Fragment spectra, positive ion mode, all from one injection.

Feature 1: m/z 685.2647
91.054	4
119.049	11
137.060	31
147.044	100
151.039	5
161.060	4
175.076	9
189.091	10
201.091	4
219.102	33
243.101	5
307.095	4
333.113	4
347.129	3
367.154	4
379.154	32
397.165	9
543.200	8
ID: Likely formula C39H40O11 ([M+H]+, ion C39H41O11+). Estimated probability 0.90. Observed at 236 s.
Peaks: 91.054 = C7H7+; 119.049 = C8H7O+; 137.060 = C8H9O2+; 147.044 = C9H7O2+; 151.039 = C8H7O3+; 175.076 = C11H11O2+; 189.091 = C12H13O2+; 219.102 = C13H15O3+; 243.101 = C15H15O3+; 333.113 = C21H17O4+; 379.154 = C23H23O5+; 397.165 = C23H25O6+; 543.200 = C32H31O8+

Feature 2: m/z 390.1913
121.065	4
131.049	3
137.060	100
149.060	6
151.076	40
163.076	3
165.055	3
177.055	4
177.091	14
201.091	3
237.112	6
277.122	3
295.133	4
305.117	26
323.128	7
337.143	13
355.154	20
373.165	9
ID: arctigenin, C21H24O6, [M+NH4]+, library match (level 2). SMILES COc1cc(CC2C(=O)OCC2Cc2ccc(OC)c(OC)c2)ccc1O. Observed at 238 s.
Peaks: 121.065 = C8H9O+ methoxybenzyl; 137.060 = C8H9O2+; 149.060 = C9H9O2+; 151.076 = C9H11O2+; 165.055 = C9H9O3+; 177.091 = C11H13O2+; 201.091 = C13H13O2+; 237.112 = C13H17O4+; 295.133 = C19H19O3+; 305.117 = C20H17O3+; 323.128 = C20H19O4+; 337.143 = C21H21O4+; 355.154 = C21H23O5+; 373.165 = C21H25O6+

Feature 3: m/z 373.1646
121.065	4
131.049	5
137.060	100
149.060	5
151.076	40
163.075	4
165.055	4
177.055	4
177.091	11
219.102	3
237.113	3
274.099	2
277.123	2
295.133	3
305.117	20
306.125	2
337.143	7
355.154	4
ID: [M+H]+ of arctigenin (C21H24O6); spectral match. COc1cc(CC2C(=O)OCC2Cc2ccc(OC)c(OC)c2)ccc1O. Observed at 238 s.
Peaks: 121.065 = C8H9O+ methoxybenzyl; 137.060 = C8H9O2+; 149.060 = C9H9O2+; 151.076 = C9H11O2+; 165.055 = C9H9O3+; 177.055 = C10H9O3+; 177.091 = C11H13O2+; 219.102 = C13H15O3+; 237.113 = C13H17O4+; 277.123 = C19H17O2+; 295.133 = C19H19O3+; 305.117 = C20H17O3+; 337.143 = C21H21O4+; 355.154 = C21H23O5+

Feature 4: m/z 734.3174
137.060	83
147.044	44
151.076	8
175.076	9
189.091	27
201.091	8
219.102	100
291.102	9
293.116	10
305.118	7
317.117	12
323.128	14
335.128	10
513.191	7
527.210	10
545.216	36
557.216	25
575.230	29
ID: Likely formula C40H44O12 ([M+NH4]+, ion C40H48NO12+). Estimated probability 0.95. Observed at 239 s.
Peaks: 137.060 = C8H9O2+; 147.044 = C9H7O2+; 151.076 = C9H11O2+; 175.076 = C11H11O2+; 189.091 = C12H13O2+; 201.091 = C13H13O2+; 219.102 = C13H15O3+; 291.102 = C19H15O3+; 293.116 = C19H17O3+; 305.118 = C20H17O3+; 317.117 = C21H17O3+; 323.128 = C20H19O4+; 335.128 = C21H19O4+; 513.191 = C31H29O7+; 545.216 = C32H33O8+; 557.216 = C33H33O8+; 575.230 = C33H35O9+

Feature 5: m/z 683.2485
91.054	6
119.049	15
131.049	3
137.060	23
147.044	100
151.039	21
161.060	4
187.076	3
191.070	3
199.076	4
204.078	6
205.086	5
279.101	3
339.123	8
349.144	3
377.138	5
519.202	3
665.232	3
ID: Likely formula C39H38O11 ([M+H]+, ion C39H39O11+). Estimated probability 0.90. Observed at 240 s.
Peaks: 91.054 = C7H7+; 119.049 = C8H7O+; 137.060 = C8H9O2+; 147.044 = C9H7O2+; 151.039 = C8H7O3+; 205.086 = C12H13O3+; 339.123 = C20H19O5+; 377.138 = C23H21O5+

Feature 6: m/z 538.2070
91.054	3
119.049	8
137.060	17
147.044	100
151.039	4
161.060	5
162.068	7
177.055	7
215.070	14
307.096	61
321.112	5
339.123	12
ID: The ion is C29H32NO9+. Another ion of the same compound would help confirm this. Estimated probability 0.91. Observed at 240 s.
Peaks: 119.049 = C8H7O+; 137.060 = C8H9O2+; 147.044 = C9H7O2+; 161.060 = C10H9O2+; 177.055 = C10H9O3+; 215.070 = C13H11O3+; 307.096 = C19H15O4+; 321.112 = C20H17O4+; 339.123 = C20H19O5+

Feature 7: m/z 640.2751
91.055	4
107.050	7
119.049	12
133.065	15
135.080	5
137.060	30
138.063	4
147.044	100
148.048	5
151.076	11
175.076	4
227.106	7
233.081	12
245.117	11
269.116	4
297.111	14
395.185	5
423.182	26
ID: Likely formula C34H38O11 ([M+NH4]+, ion C34H42NO11+). Estimated probability 0.98. Observed at 242 s.
Ranked candidates for C34H38O11 [M+NH4]+: O=C(CCc1ccc(O)cc1)CC(CCc1ccc(O)cc1)OC1OC(COC(=O)C=Cc2ccc(O)cc2)C(O)C(O)C1O, p=16%; other, p=84%
Peaks: 107.050 = C7H7O+; 119.049 = C8H7O+; 133.065 = C9H9O+; 135.080 = C9H11O+; 137.060 = C8H9O2+; 147.044 = C9H7O2+; 151.076 = C9H11O2+; 175.076 = C11H11O2+; 227.106 = C15H15O2+; 233.081 = C13H13O4+; 245.117 = C15H17O3+; 297.111 = C18H17O4+; 395.185 = C24H27O5+; 423.182 = C25H27O6+

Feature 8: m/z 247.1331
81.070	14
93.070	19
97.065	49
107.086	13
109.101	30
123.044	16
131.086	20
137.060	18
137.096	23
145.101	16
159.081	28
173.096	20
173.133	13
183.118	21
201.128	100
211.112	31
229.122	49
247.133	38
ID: The ion is C15H19O3+. Estimated probability 1.00. Observed at 245 s.
Peaks: 81.070 = C6H9+; 93.070 = C7H9+; 97.065 = C6H9O+; 107.086 = C8H11+; 109.101 = C8H13+; 123.044 = C7H7O2+; 131.086 = C10H11+; 137.060 = C8H9O2+; 137.096 = C9H13O+; 145.101 = C11H13+; 159.081 = C11H11O+; 173.096 = C12H13O+; 173.133 = C13H17+; 183.118 = C14H15+; 201.128 = C14H17O+; 211.112 = C15H15O+; 229.122 = C15H17O2+; 247.133 = C15H19O3+ precursor

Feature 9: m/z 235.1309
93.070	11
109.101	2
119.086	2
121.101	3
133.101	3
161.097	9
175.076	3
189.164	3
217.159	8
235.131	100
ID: The ion is C12H20NaO3+. Another ion of the same compound would help confirm this. Estimated probability 0.97. Observed at 246 s.
Peaks: 93.070 = C7H9+; 109.101 = C8H13+; 119.086 = C9H11+; 121.101 = C9H13+; 133.101 = C10H13+; 161.097 = C11H13O+; 235.131 = C12H20NaO3+ precursor

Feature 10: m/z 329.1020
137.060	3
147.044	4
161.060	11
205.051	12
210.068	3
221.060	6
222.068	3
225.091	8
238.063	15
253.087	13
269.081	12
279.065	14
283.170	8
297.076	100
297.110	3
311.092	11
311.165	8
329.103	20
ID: Likely formula C18H16O6 ([M+H]+, ion C18H17O6+). Estimated probability 0.77. Observed at 247 s.
Peaks: 161.060 = C10H9O2+; 205.051 = C11H9O4+; 221.060 = C15H9O2+; 225.091 = C15H13O2+; 238.063 = C15H10O3+•; 253.087 = C16H13O3+; 269.081 = C16H13O4+; 279.065 = C17H11O4+; 297.076 = C17H13O5+; 311.092 = C18H15O5+; 329.103 = C18H17O6+ precursor

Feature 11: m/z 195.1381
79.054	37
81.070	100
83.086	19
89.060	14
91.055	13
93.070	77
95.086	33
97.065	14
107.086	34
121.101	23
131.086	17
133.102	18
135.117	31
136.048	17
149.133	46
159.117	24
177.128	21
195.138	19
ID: The ion is C12H19O2+. Estimated probability 1.00. Observed at 247 s.
Peaks: 79.054 = C6H7+; 81.070 = C6H9+; 83.086 = C6H11+; 91.055 = C7H7+; 93.070 = C7H9+; 95.086 = C7H11+; 97.065 = C6H9O+; 107.086 = C8H11+; 121.101 = C9H13+; 131.086 = C10H11+; 133.102 = C10H13+; 135.117 = C10H15+; 149.133 = C11H17+; 159.117 = C12H15+; 177.128 = C12H17O+; 195.138 = C12H19O2+ precursor

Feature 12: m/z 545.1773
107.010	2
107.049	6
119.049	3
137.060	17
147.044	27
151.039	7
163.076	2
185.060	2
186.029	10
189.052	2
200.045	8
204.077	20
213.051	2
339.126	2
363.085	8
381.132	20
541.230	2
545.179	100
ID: Unknown. Observed at 248 s.

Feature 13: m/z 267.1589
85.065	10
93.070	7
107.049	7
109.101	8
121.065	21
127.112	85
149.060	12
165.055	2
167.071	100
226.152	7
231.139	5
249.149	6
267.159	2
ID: The ion is C15H23O4+. Estimated probability 1.00. Observed at 249 s.
Peaks: 85.065 = C5H9O+; 93.070 = C7H9+; 107.049 = C7H7O+; 109.101 = C8H13+; 121.065 = C8H9O+; 127.112 = C8H15O+; 149.060 = C9H9O2+; 167.071 = C9H11O3+; 231.139 = C15H19O2+; 249.149 = C15H21O3+; 267.159 = C15H23O4+ precursor

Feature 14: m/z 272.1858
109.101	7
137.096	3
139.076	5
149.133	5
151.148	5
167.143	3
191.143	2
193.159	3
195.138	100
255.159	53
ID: The ion is C14H26NO4+. Estimated probability 1.00. Observed at 250 s.
Peaks: 109.101 = C8H13+; 139.076 = C8H11O2+; 149.133 = C11H17+; 151.148 = C11H19+; 195.138 = C12H19O2+; 255.159 = C14H23O4+

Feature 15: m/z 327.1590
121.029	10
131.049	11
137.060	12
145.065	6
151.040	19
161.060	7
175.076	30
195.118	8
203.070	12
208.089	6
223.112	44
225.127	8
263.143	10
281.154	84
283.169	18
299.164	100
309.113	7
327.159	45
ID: The ion is C20H23O4+. Estimated probability 1.00. Observed at 250 s.
Ranked candidates: CC12CCCC3(C)C1=C(OC2=O)C(=O)c1cc(C(C)(C)O)ccc13 as [M+H]+, p=32%; Cc1c2c3c(cc(=O)c1C)CCC14C(=O)OC(CC1C)C(C2)C34O as [M+H]+, p=6%; CC1(C(=O)O)CCCC2(C)C1=C(O)C(=O)c1cc(C(C)(C)O)ccc12 as [M+H-H2O]+, p=5%; Cc1cc(=O)c(C)c2c3c1CC1C4CC(C)C(CC2)(C(=O)O4)C31O as [M+H]+, p=5%; other, p=52%
Peaks: 121.029 = C7H5O2+; 131.049 = C9H7O+; 137.060 = C8H9O2+; 145.065 = C10H9O+; 151.040 = C8H7O3+; 161.060 = C10H9O2+; 175.076 = C11H11O2+; 195.118 = C15H15+; 203.070 = C12H11O3+; 223.112 = C16H15O+; 225.127 = C16H17O+; 263.143 = C19H19O+; 281.154 = C19H21O2+; 283.169 = C19H23O2+; 299.164 = C19H23O3+; 327.159 = C20H23O4+ precursor

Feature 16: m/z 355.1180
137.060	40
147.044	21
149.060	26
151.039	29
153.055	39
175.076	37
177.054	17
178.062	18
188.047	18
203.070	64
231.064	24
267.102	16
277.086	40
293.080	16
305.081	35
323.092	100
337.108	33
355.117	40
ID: Likely formula C20H18O6 ([M+H]+, ion C20H19O6+). Estimated probability 0.84. Observed at 252 s.
Ranked candidates for C20H18O6 [M+H]+: COc1cc(C2Oc3c(OC)cc(C=CC=O)cc3C2C=O)ccc1O, p=28%; COc1cc(C=C(C=O)Oc2ccc(C=CC=O)cc2OC)ccc1O, p=15%; Preussidone, COc1cc(C2=CC(=O)C(C)(c3ccc(O)c(OC)c3)C2=O)ccc1O, p=13%; COc1cc(C=C(C=O)C(C=O)=Cc2ccc(O)c(OC)c2)ccc1O, p=4%; other, p=40%
Peaks: 137.060 = C8H9O2+; 147.044 = C9H7O2+; 149.060 = C9H9O2+; 151.039 = C8H7O3+; 153.055 = C8H9O3+; 175.076 = C11H11O2+; 177.054 = C10H9O3+; 178.062 = C10H10O3+•; 188.047 = C11H8O3+•; 203.070 = C12H11O3+; 231.064 = C13H11O4+; 267.102 = C17H15O3+; 277.086 = C18H13O3+; 305.081 = C19H13O4+; 323.092 = C19H15O5+; 337.108 = C20H17O5+; 355.117 = C20H19O6+ precursor

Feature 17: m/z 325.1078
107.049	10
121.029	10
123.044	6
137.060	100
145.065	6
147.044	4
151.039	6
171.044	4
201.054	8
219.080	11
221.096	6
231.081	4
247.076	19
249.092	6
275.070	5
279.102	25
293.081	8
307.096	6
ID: The ion is C19H17O5+. Estimated probability 0.99. Observed at 253 s.
Peaks: 107.049 = C7H7O+; 121.029 = C7H5O2+; 123.044 = C7H7O2+; 137.060 = C8H9O2+; 145.065 = C10H9O+; 151.039 = C8H7O3+; 171.044 = C11H7O2+; 201.054 = C12H9O3+; 219.080 = C16H11O+; 221.096 = C16H13O+; 231.081 = C17H11O+; 247.076 = C17H11O2+; 249.092 = C17H13O2+; 275.070 = C18H11O3+; 279.102 = C18H15O3+; 293.081 = C18H13O4+; 307.096 = C19H15O4+

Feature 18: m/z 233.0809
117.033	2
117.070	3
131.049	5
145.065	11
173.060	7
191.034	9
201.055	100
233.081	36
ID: The ion is C13H13O4+. Estimated probability 0.99. Observed at 254 s.
Peaks: 131.049 = C9H7O+; 145.065 = C10H9O+; 173.060 = C11H9O2+; 191.034 = C10H7O4+; 201.055 = C12H9O3+; 233.081 = C13H13O4+ precursor

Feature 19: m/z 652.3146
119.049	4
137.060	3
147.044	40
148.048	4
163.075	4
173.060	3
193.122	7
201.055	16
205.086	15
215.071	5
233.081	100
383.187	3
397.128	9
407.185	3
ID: No annotation. Observed at 255 s.

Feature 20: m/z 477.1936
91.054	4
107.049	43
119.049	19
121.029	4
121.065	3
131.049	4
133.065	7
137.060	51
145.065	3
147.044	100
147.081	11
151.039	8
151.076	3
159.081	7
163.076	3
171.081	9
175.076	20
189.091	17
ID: Formula only (level 4): C28H28O7, [M+H]+. Observed at 255 s.
Peaks: 91.054 = C7H7+; 107.049 = C7H7O+; 119.049 = C8H7O+; 133.065 = C9H9O+; 137.060 = C8H9O2+; 147.044 = C9H7O2+; 147.081 = C10H11O+; 151.039 = C8H7O3+; 159.081 = C11H11O+; 171.081 = C12H11O+; 175.076 = C11H11O2+; 189.091 = C12H13O2+

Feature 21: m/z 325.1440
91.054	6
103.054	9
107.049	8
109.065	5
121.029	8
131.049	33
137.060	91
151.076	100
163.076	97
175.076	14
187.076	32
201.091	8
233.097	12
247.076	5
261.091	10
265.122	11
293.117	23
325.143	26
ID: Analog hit: Secoisolariciresinol | COc1cc(CC(CO)C(CO)Cc2ccc(O)c(OC)c2)ccc1O | [M+H-2H2O]+ | delta -2.0157 | -H2. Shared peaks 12, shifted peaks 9. That gives C20H21O4+. The link is tentative. Observed at 256 s.
Peaks: 91.054 = C7H7+; 103.054 = C8H7+; 107.049 = C7H7O+; 109.065 = C7H9O+; 131.049 = C9H7O+; 137.060 = C8H9O2+; 151.076 = C9H11O2+; 163.076 = C10H11O2+; 175.076 = C11H11O2+; 187.076 = C12H11O2+; 201.091 = C13H13O2+; 233.097 = C17H13O+; 261.091 = C18H13O2+; 265.122 = C18H17O2+; 293.117 = C19H17O3+; 325.143 = C20H21O4+ precursor

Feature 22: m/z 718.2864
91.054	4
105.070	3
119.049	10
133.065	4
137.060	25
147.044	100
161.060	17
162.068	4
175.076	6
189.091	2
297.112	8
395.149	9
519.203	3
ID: Likely formula C39H40O12 ([M+NH4]+, ion C39H44NO12+). Estimated probability 0.98. Observed at 257 s.
Peaks: 119.049 = C8H7O+; 133.065 = C9H9O+; 137.060 = C8H9O2+; 147.044 = C9H7O2+; 161.060 = C10H9O2+; 175.076 = C11H11O2+; 297.112 = C18H17O4+; 395.149 = C23H23O6+

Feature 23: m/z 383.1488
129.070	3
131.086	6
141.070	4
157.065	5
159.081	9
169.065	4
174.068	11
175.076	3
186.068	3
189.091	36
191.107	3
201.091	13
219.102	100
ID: Best ion formula, uncertain: C22H23O6+. Estimated probability 0.66. Observed at 257 s.
Peaks: 131.086 = C10H11+; 141.070 = C11H9+; 157.065 = C11H9O+; 159.081 = C11H11O+; 174.068 = C11H10O2+•; 189.091 = C12H13O2+; 201.091 = C13H13O2+; 219.102 = C13H15O3+

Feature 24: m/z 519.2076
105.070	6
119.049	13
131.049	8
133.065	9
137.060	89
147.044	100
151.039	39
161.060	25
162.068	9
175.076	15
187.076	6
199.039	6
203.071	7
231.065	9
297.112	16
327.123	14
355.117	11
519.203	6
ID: Best ion formula, uncertain: C23H35O13+. Estimated probability 0.65. Observed at 257 s.
Peaks: 105.070 = C8H9+; 119.049 = C8H7O+; 131.049 = C9H7O+; 133.065 = C9H9O+; 137.060 = C8H9O2+; 147.044 = C9H7O2+; 151.039 = C8H7O3+; 161.060 = C10H9O2+; 175.076 = C11H11O2+; 187.076 = C12H11O2+; 199.039 = C12H7O3+; 203.071 = C12H11O3+; 231.065 = C13H11O4+; 355.117 = C20H19O6+; 519.203 = C23H35O13+ precursor

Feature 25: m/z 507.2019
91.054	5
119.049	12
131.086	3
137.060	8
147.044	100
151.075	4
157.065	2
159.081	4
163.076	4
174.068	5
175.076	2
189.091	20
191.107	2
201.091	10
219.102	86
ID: [M+H]+, C29H30O8, COc1cc(CC2COC(c3ccc(O)c(OC)c3)C2COC(=O)C=Cc2ccc(O)cc2)ccc1O, Lariciresinol p-coumarate [level 2]. Belongs to Furanoid lignans. Observed at 258 s.
Peaks: 91.054 = C7H7+ benzyl/tropylium; 119.049 = C8H7O+; 131.086 = C10H11+; 137.060 = C8H9O2+; 147.044 = C9H7O2+ coumaroyl acylium; 151.075 = C9H11O2+; 157.065 = C11H9O+; 159.081 = C11H11O+; 163.076 = C10H11O2+; 189.091 = C12H13O2+; 201.091 = C13H13O2+; 219.102 = C13H15O3+

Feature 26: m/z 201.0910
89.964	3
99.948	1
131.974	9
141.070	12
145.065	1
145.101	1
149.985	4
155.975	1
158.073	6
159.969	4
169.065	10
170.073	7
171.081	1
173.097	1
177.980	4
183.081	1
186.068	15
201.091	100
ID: The ion is C13H13O2+. Estimated probability 1.00. Observed at 258 s.
Peaks: 141.070 = C11H9+; 145.065 = C10H9O+; 145.101 = C11H13+; 158.073 = C11H10O+•; 169.065 = C12H9O+; 170.073 = C12H10O+•; 171.081 = C12H11O+; 173.097 = C12H13O+; 183.081 = C13H11O+; 186.068 = C12H10O2+•; 201.091 = C13H13O2+ precursor

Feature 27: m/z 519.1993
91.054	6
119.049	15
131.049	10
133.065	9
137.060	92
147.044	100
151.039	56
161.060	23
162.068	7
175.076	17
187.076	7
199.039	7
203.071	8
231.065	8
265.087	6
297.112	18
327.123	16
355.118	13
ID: The ion is C30H31O8+. Estimated probability 0.97. Observed at 258 s.
Peaks: 91.054 = C7H7+; 119.049 = C8H7O+; 131.049 = C9H7O+; 133.065 = C9H9O+; 137.060 = C8H9O2+; 147.044 = C9H7O2+; 151.039 = C8H7O3+; 161.060 = C10H9O2+; 175.076 = C11H11O2+; 187.076 = C12H11O2+; 199.039 = C12H7O3+; 203.071 = C12H11O3+; 231.065 = C13H11O4+; 265.087 = C17H13O3+; 297.112 = C18H17O4+; 327.123 = C19H19O5+; 355.118 = C20H19O6+

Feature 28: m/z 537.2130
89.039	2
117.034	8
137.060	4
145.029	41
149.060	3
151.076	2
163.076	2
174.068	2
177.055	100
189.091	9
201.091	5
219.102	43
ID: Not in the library, but it fragments like 4-(acetyloxy)-2,3-bis[(4-hydroxy-3-methoxyphenyl)methyl]butyl (2E)-3-(4-hydroxy-3-methoxyphenyl)prop-2-enoate (COc1cc(C=CC(=O)OCC(Cc2ccc(O)c(OC)c2)C(COC(C)=O)Cc2ccc(O)c(OC)c2)ccc1O) offset by -44.0262 = -C2H4O. (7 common, 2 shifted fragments) Likely C30H32O9, observed as [M+H]+. Treat the relationship as a lead only. Observed at 261 s.
Peaks: 89.039 = C7H5+; 117.034 = C8H5O+; 137.060 = C8H9O2+; 145.029 = C9H5O2+; 149.060 = C9H9O2+; 151.076 = C9H11O2+; 163.076 = C10H11O2+; 177.055 = C10H9O3+; 189.091 = C12H13O2+

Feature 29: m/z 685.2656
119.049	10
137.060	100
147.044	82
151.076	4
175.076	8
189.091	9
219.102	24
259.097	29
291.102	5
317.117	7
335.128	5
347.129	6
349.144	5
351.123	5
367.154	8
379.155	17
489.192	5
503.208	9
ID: Likely formula C39H40O11 ([M+H]+, ion C39H41O11+). Estimated probability 0.90. Observed at 261 s.
Peaks: 119.049 = C8H7O+; 137.060 = C8H9O2+; 147.044 = C9H7O2+; 151.076 = C9H11O2+; 175.076 = C11H11O2+; 189.091 = C12H13O2+; 219.102 = C13H15O3+; 259.097 = C15H15O4+; 291.102 = C19H15O3+; 317.117 = C21H17O3+; 335.128 = C21H19O4+; 347.129 = C22H19O4+; 349.144 = C22H21O4+; 351.123 = C21H19O5+; 367.154 = C22H23O5+; 379.155 = C23H23O5+; 489.192 = C29H29O7+; 503.208 = C30H31O7+

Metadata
Sample origin: Cucumis melo
Instrument: Q Exactive
Treatment: Bacillus FZB42
Material: root
Data set: bacterized plants
